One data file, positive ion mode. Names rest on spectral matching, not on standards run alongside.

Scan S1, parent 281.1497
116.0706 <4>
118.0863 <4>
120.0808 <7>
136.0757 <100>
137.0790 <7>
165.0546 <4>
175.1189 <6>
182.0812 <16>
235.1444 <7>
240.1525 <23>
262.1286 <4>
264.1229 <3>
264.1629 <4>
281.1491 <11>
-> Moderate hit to Tyrosyl-Valine, c1(CC(N)C(=O)NC(C(=O)O)C(C)C)ccc(O)cc1; C14H20N2O4 as [M+H]+. The formula is firmer than the structure. Belongs to Organic acids and derivatives / Carboxylic acids and derivatives. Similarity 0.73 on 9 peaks. Observed at 38 s.
Peak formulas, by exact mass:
  116.0706: C5H10NO2+ (loss of C9H11NO2)
  118.0863: C5H12NO2+ (loss of C9H9NO2)
  136.0757: C8H10NO+ (loss of C6H11NO3)
  235.1444: C13H19N2O2+ (loss of CH2O2)
  264.1229: C14H18NO4+ (loss of NH3)
  281.1491: C14H21N2O4+ precursor

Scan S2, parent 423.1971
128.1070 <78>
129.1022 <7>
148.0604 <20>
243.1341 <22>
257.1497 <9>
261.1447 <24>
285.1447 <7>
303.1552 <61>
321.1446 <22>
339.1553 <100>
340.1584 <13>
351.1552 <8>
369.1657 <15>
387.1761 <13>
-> Ion C17H31N2O10+, likely [M+H]+ of C17H30N2O10; structure open. Estimated probability 0.91. Observed at 54 s.
Peak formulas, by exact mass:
  128.1070: C7H14NO+
  148.0604: C5H10NO4+
  243.1341: C11H19N2O4+ (loss of C6H12O6)
  257.1497: C12H21N2O4+ (loss of C5H10O6)
  261.1447: C11H21N2O5+ (loss of C6H10O5)
  285.1447: C13H21N2O5+ (loss of C4H10O5)
  303.1552: C13H23N2O6+ (loss of C4H8O4)
  321.1446: C16H21N2O5+ (loss of CH10O5)
  339.1553: C16H23N2O6+ (loss of CH8O4)
  351.1552: C17H23N2O6+ (loss of H8O4)
  369.1657: C17H25N2O7+ (loss of 3 H2O)
  387.1761: C17H27N2O8+ (loss of 2 H2O)

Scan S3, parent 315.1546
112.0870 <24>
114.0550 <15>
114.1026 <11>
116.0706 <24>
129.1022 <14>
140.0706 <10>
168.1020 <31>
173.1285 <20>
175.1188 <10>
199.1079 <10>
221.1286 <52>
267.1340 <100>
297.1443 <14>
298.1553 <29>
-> Ion C14H23N2O6+, likely [M+H]+ of C14H22N2O6; structure open. Estimated probability 0.90. Observed at 41 s.
Peak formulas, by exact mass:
  114.0550: C5H8NO2+
  116.0706: C5H10NO2+ (loss of C9H13NO4)
  140.0706: C7H10NO2+ (loss of C7H13NO4)
  168.1020: C9H14NO2+ (loss of C5H9NO4)
  173.1285: C8H17N2O2+ (loss of C6H6O4)
  199.1079: C9H15N2O3+ (loss of C5H8O3)
  221.1286: C12H17N2O2+ (loss of C2H6O4)
  267.1340: C13H19N2O4+ (loss of CH4O2)
  297.1443: C14H21N2O5+ (loss of H2O)

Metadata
Acquired on: Q Exactive
Method: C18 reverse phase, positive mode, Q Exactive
Extract: methanol-water (1:1)
Run type: medium control
Title: Populus trees 153 microbial isolates
